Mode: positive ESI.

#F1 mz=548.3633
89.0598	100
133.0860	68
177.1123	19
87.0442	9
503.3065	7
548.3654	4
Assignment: C24H54NO12+; most likely C24H50O12 as [M+NH4]+. No structure assigned. Class: Organooxygen compounds. RT 165 s.
Peaks:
- 87.0442 C4H7O2+
- 89.0598 C4H9O2+
- 133.0860 C6H13O3+
- 177.1123 C8H17O4+
- 503.3065 C22H47O12+ (loss of C2H7N)
- 548.3654 C24H54NO12+ (precursor)
Ranked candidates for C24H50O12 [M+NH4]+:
- CCOCCOCCOCCOCCOCCOCCOCCOCCOCCOCCOCCO (in silico) 0.13
- not listed 0.87

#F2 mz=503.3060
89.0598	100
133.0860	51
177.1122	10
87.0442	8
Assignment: C22H46O12, seen as [M+H]+. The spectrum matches undecaethylene glycol, OCCOCCOCCOCCOCCOCCOCCOCCOCCOCCOCCO (MSI level 2). RT 165 s.
Peaks:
- 87.0442 C4H7O2+
- 89.0598 C4H9O2+ (piece *CCOCCO)
- 133.0860 C6H13O3+ (piece *CCOCCOCCO)
- 177.1122 C8H17O4+ (piece *CCOCCOCCOCCO)

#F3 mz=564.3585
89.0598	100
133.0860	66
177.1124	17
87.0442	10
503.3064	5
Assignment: Neutral formula C24H50O13 ([M+NH4]+); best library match dodecaethylene glycol, SMILES OCCOCCOCCOCCOCCOCCOCCOCCOCCOCCOCCOCCO. RT 165 s.
Peaks:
- 87.0442 C4H7O2+
- 89.0598 C4H9O2+ (piece *CCOCCO)
- 133.0860 C6H13O3+ (piece *CCOCCOCCO)
- 177.1124 C8H17O4+ (piece *CCOCCOCCOCCO)
- 503.3064 C22H47O12+ (piece *OCCOCCOCCOCCOCCOCCOCCOCCOCCOCCOCCO)

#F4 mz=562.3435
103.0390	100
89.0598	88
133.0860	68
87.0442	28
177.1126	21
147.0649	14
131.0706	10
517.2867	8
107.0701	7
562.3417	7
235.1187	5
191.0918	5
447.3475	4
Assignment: C24H52NO13+; most likely C24H48O13 as [M+NH4]+. No structure assigned. Class: Carboxylic acids and derivatives. RT 167 s.
Peaks:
- 87.0442 C4H7O2+
- 89.0598 C4H9O2+
- 103.0390 C4H7O3+
- 107.0701 C4H11O3+
- 131.0706 C6H11O3+
- 133.0860 C6H13O3+
- 147.0649 C6H11O4+
- 177.1126 C8H17O4+
- 191.0918 C8H15O5+
- 235.1187 C10H19O6+
- 517.2867 C22H45O13+ (loss of C2H7N)
- 562.3417 C24H52NO13+ (precursor)
Ranked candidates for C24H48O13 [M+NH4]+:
- CCOC(=O)COCCOCCOCCOCCOCCOCCOCCOCCOCCOCCO (in silico) 0.19
- COC(=O)CCOCCOCCOCCOCCOCCOCCOCCOCCOCCOCCO 0.03
- not listed 0.78

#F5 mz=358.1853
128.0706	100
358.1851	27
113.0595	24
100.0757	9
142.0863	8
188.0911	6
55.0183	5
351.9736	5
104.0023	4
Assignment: Ion formula C17H28NO7+; adduct and structure open. Class: Carboxylic acids and derivatives. RT 168 s.
Peaks:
- 55.0183 C3H3O+
- 100.0757 C5H10NO+
- 113.0595 C6H9O2+
- 128.0706 C6H10NO2+
- 142.0863 C7H12NO2+
- 188.0911 C8H14NO4+
- 358.1851 C17H28NO7+ (precursor)

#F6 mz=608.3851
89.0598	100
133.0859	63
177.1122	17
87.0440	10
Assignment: Tentative: HO-PEG13-OH (C26H54O14, [M+NH4]+), C(COCCOCCOCCOCCOCCOCCOCCOCCOCCOCCO)OCCOCCO, or a close isomer. RT 170 s.
Peaks:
- 87.0440 C4H7O2+
- 89.0598 C4H9O2+
- 133.0859 C6H13O3+
- 177.1122 C8H17O4+

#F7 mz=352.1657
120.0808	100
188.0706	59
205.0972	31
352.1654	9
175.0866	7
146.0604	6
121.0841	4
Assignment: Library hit: H-phe-trp-oh; C20H21N3O3; [M+H]+; NC(Cc1ccccc1)C(=O)NC(Cc1c[nH]c2ccccc12)C(=O)O. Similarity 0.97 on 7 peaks. RT 171 s.
Peaks:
- 120.0808 C8H10N+ phenylalanine immonium
- 146.0604 C9H8NO+
- 175.0866 C10H11N2O+
- 188.0706 C11H10NO2+ (piece *C(Cc1c[nH]c2ccccc12)C(=O)O)
- 205.0972 C11H13N2O2+ (piece *NC(Cc1c[nH]c2ccccc12)C(=O)O)
- 352.1654 C20H22N3O3+ (precursor)

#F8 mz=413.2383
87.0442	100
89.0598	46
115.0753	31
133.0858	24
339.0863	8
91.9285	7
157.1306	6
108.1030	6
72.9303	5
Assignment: C18H37O10+; most likely C18H36O10 as [M+H]+. No structure assigned. RT 172 s.
Peaks:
- 87.0442 C4H7O2+
- 89.0598 C4H9O2+
- 115.0753 C6H11O2+
- 133.0858 C6H13O3+
Ranked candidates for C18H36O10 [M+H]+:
- CC(=O)OCCOCCOCCOCCOCCOCCOCCOCCO (in silico) 0.15
- OCCOCCOCCOC=COCCOCCOCCOCCOCCO 0.08
- COC(=O)CCOCCOCCOCCOCCOCCOCCOCCO 0.07
- not listed 0.70

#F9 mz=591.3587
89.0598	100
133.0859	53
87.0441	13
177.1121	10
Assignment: Putatively HO-PEG13-OH (C26H54O14, [M+H]+): OCCOCCOCCOCCOCCOCCOCCOCCOCCOCCOCCOCCOCCO. RT 175 s.
Peaks:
- 87.0441 C4H7O2+
- 89.0598 C4H9O2+ (piece *CCOCCO)
- 133.0859 C6H13O3+ (piece *CCOCCOCCO)
- 177.1121 C8H17O4+ (piece *CCOCCOCCOCCO)

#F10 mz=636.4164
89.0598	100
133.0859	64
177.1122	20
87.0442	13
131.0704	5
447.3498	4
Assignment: C28H62NO14+; most likely C28H58O14 as [M+NH4]+. No structure assigned. Class: Organooxygen compounds. RT 175 s.
Peaks:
- 87.0442 C4H7O2+
- 89.0598 C4H9O2+
- 131.0704 C6H11O3+
- 133.0859 C6H13O3+
- 177.1122 C8H17O4+
Ranked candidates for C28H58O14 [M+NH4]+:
- CCOCCOCCOCCOCCOCCOCCOCCOCCOCCOCCOCCOCCOCCO 0.19
- OCCOCCOCCOCCOCCOCCOCCCCOCCOCCOCCOCCOCCOCCO (in silico) 0.13
- not listed 0.68

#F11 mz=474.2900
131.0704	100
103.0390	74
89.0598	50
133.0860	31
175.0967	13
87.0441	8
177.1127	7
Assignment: C20H44NO11+; most likely C20H40O11 as [M+NH4]+. No structure assigned. Class: Carboxylic acids and derivatives. RT 186 s.
Peaks:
- 87.0441 C4H7O2+
- 89.0598 C4H9O2+
- 103.0390 C4H7O3+
- 131.0704 C6H11O3+
- 133.0860 C6H13O3+
- 175.0967 C8H15O4+
- 177.1127 C8H17O4+
Ranked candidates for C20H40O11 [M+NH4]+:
- CCOC(=O)COCCOCCOCCOCCOCCOCCOCCOCCO (in silico) 0.19
- COC(=O)CCOCCOCCOCCOCCOCCOCCOCCOCCO 0.04
- not listed 0.77

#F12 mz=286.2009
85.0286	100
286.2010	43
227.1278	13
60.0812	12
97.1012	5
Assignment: Ion formula C15H28NO4+; adduct and structure open. Class: Fatty Acyls. RT 189 s.
Peaks:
- 60.0812 C3H10N+
- 85.0286 C4H5O2+
- 97.1012 C7H13+
- 227.1278 C12H19O4+ (loss of C3H9N)
- 286.2010 C15H28NO4+ (precursor)

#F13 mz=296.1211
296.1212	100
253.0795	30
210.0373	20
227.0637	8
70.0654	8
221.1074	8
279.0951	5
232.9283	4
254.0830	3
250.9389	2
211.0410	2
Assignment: C17H17N3S, [M+H]+, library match (level 2). SMILES c1ccc2c(c1)N=C(N1CCNCC1)c1ccccc1S2. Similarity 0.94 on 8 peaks. RT 189 s.
Peaks:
- 70.0654 C4H8N+
- 210.0373 C13H8NS+ (piece *C1=Nc2ccccc2Sc2ccccc21)
- 221.1074 C15H13N2+ (loss of C2H5NS)
- 227.0637 C13H11N2S+ (loss of C4H7N)
- 253.0795 C15H13N2S+ (loss of C2H5N)
- 279.0951 C17H15N2S+ (loss of NH3)
- 296.1212 C17H18N3S+ (precursor)

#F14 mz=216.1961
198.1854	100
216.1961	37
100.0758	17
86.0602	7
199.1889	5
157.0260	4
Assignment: C12H26NO2+; most likely C12H25NO2 as [M+H]+. No structure assigned. RT 191 s.
Peaks:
- 86.0602 C4H8NO+
- 100.0758 C5H10NO+
- 198.1854 C12H24NO+ (loss of H2O)
- 216.1961 C12H26NO2+ (precursor)

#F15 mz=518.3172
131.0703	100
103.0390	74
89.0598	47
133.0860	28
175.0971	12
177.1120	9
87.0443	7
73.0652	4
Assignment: C22H48NO12+; most likely C22H44O12 as [M+NH4]+. No structure assigned. Class: Carboxylic acids and derivatives. RT 192 s.
Peaks:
- 73.0652 C4H9O+
- 87.0443 C4H7O2+
- 89.0598 C4H9O2+
- 103.0390 C4H7O3+
- 131.0703 C6H11O3+
- 133.0860 C6H13O3+
- 175.0971 C8H15O4+
- 177.1120 C8H17O4+
Ranked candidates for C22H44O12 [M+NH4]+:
- CCOC(=O)COCCOCCOCCOCCOCCOCCOCCOCCOCCO (in silico) 0.16
- COC(=O)CCOCCOCCOCCOCCOCCOCCOCCOCCOCCO 0.04
- not listed 0.80

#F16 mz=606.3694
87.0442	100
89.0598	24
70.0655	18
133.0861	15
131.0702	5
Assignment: C26H56NO14+; most likely C26H52O14 as [M+NH4]+. No structure assigned. Class: Carboxylic acids and derivatives. RT 192 s.
Peaks:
- 87.0442 C4H7O2+
- 89.0598 C4H9O2+
- 131.0702 C6H11O3+
- 133.0861 C6H13O3+
Ranked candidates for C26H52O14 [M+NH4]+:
- CC(=O)OCCOCCOCCOCCOCCOCCOCCOCCOCCOCCOCCOCCO (in silico) 0.23
- not listed 0.77

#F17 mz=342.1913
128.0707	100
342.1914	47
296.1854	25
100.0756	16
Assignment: Best ion formula, uncertain: C17H28NO6+. Class: Carboxylic acids and derivatives. RT 196 s.
Peaks:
- 100.0756 C5H10NO+
- 128.0707 C6H10NO2+
- 296.1854 C16H26NO4+ (loss of CH2O2)
- 342.1914 C17H28NO6+ (precursor)

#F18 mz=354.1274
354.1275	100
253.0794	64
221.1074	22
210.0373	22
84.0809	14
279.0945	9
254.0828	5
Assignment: C19H20N3O2S+; most likely C19H19N3O2S as [M+H]+. No structure assigned. Class: Benzothiazepines. RT 197 s.
Peaks:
- 84.0809 C5H10N+
- 210.0373 C13H8NS+
- 221.1074 C15H13N2+
- 253.0794 C15H13N2S+
- 279.0945 C17H15N2S+ (loss of C2H5NO2)
- 354.1275 C19H20N3O2S+ (precursor)
Ranked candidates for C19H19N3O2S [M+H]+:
- O=C(O)CN1CCN(C2=Nc3ccccc3Sc3ccccc32)CC1 (in silico) 0.20
- not listed 0.80

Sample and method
Organism: Homo sapiens
Instrument: Q Exactive
Preparation in this study: DDA LC-MS/MS on Q Exactive; plasma (NIST SRM 1950) alone or spiked with PEG or swab extract.
Sample metadata: method: DDA, Q Exactive; treatment: spiked with swab extract; material: plasma (NIST SRM 1950)
Study: KendrickMassFilter EvaluationDataset PUBLIC
